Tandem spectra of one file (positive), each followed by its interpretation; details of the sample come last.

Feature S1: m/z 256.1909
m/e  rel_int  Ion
256.1911  100  C14H26NO3+ (precursor)
238.1805  39  C14H24NO2+
111.0443  34  C6H7O2+
224.0924  14
221.0815  9
196.0963  9
238.1067  8
136.0760  8  C8H10NO+
178.0868  7
210.1130  7
124.0758  7  C7H10NO+
220.1700  5  C14H22NO+
164.0703  3
95.0856  3  C7H11+
ID: Ion formula C14H26NO3+; adduct and structure open. RT 4.4 min.

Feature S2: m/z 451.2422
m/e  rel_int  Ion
451.2441  100  C21H36N2NaO7+ (precursor)
319.1401  42  C15H22NNaO5+•
433.1605  8
86.0968  4  C5H12N+
387.1466  4
415.1432  3
95.0493  3  C6H7O+
433.2328  2  C21H34N2NaO6+
122.0712  2
163.0753  2  C10H11O2+
125.0596  2  C7H9O2+
165.0924  2
228.2095  2
161.0968  2  C11H13O+
ID: C21H36N2NaO7+; most likely C21H36N2O7 as [M+Na]+. No structure assigned. Another ion of the same compound would help confirm this. RT 4.1 min.

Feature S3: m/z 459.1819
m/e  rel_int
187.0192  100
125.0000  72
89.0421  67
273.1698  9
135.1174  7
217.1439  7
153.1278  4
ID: No confident match or formula. RT 5.2 min.

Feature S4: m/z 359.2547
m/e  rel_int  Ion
84.0810  100  C5H10N+
359.2550  44  C18H35N2O5+ (precursor)
296.2220  17  C17H30NO3+
130.0865  11  C6H12NO2+
278.2115  9  C17H28NO2+
341.2444  8  C18H33N2O4+
147.1131  6  C6H15N2O2+
ID: C18H35N2O5+; most likely C18H34N2O5 as [M+H]+. No structure assigned. RT 4.5 min.
Possible structures for C18H34N2O5 [M+H]+ (probability): NC(CCCCNC(=O)CCCCCCCCCCC(=O)O)C(=O)O (in silico): 0.09; NCCCCC(NC(=O)CCCCCCCCCCC(=O)O)C(=O)O (in silico): 0.08; none of these: 0.83

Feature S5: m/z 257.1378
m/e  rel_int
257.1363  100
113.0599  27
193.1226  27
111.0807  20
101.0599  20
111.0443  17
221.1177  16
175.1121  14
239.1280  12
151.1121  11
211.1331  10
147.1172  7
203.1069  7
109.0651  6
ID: Unknown. RT 5.0 min.

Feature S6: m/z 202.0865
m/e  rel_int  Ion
160.0761  100  C10H10NO+
202.0867  48  C12H12NO2+ (precursor)
156.1110  17
96.0891  13
98.0682  13
188.0388  11
170.0603  9  C11H8NO+
97.0651  9  C6H9O+
167.1070  8
138.0441  8
135.0443  7  C8H7O2+
111.0442  7  C6H7O2+
95.0858  6
124.0760  6
ID: Ion formula C12H12NO2+; adduct and structure open. RT 4.0 min.

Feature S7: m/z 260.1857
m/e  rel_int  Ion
99.0443  100  C5H7O2+
260.1859  31  C13H26NO4+ (precursor)
201.1124  10  C10H17O4+
ID: Ion formula C13H26NO4+; adduct and structure open. RT 4.4 min.
Possible structures for C13H26NO4 [M]+ (probability): [4-carboxy-3-(3-methylbutanoyloxy)butyl]-trimethylazanium, CC(C)CC(=O)OC(CC[N+](C)(C)C)CC(=O)O: 0.09; (4-carboxy-3-pentanoyloxybutyl)-trimethylazanium, CCCCC(=O)OC(CC[N+](C)(C)C)CC(=O)O: 0.05; none of these: 0.86

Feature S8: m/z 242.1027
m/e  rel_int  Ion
210.0765  100  C10H12NO4+
192.0658  25  C10H10NO3+
182.0814  21  C9H12NO3+
164.0706  7  C9H10NO2+
242.1026  7  C11H16NO5+ (precursor)
168.0655  5  C8H10NO3+
136.0758  4  C8H10NO+
ID: C11H16NO5+; most likely C11H15NO5 as [M+H]+. No structure assigned. RT 3.8 min.

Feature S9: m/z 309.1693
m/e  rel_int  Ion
263.1642  100  C16H23O3+
309.1689  87  C17H25O5+ (precursor)
207.1020  74  C12H15O3+
203.0705  46
151.0757  39  C9H11O2+
175.0757  34  C11H11O2+
291.1598  24  C17H23O4+
147.0809  23  C10H11O+
165.0913  21  C10H13O2+
117.0550  21  C5H9O3+
121.1013  20  C9H13+
277.1443  20  C16H21O4+
249.1490  18  C15H21O3+
207.1379  17  C13H19O2+
ID: Ion formula probably C17H25O5+. RT 4.8 min.

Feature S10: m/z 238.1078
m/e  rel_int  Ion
238.1079  100  C12H16NO4+ (precursor)
178.0865  36  C10H12NO2+
124.0760  21  C7H10NO+
101.0599  8  C5H9O2+
220.0977  4  C12H14NO3+
97.0286  4  C5H5O2+
197.1174  4
220.1333  3
117.0550  2  C5H9O3+
179.1064  2  C11H15O2+
ID: Ion formula C12H16NO4+; adduct and structure open. RT 4.2 min.

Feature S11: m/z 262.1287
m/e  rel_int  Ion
198.1128  100  C10H16NO3+
130.0501  17  C5H8NO3+
142.0502  13  C6H8NO3+
86.0966  12  C5H12N+
85.0286  7  C4H5O2+
216.1235  6  C10H18NO4+
ID: C11H20NO6+; most likely C11H19NO6 as [M+H]+. No structure assigned. Class: Carboxylic acids and derivatives. RT 4.1 min.

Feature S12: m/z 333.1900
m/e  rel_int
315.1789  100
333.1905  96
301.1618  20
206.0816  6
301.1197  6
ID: No confident match or formula. RT 4.4 min.

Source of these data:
Sample origin: Pseudo-nitzschia delicatissima
MS platform: Q-Exactive
Study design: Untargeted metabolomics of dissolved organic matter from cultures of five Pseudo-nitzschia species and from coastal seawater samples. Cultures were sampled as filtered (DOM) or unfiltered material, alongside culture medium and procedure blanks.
Preparation in this study: Solid phase extraction (PPL) of water, eluted with methanol; reverse phase C18 LC-MS, Q Exactive, positive electrospray.
Extract: unfiltered
Material: culture dissolved organic matter
Study: Pseudonitzschia Metabolomes
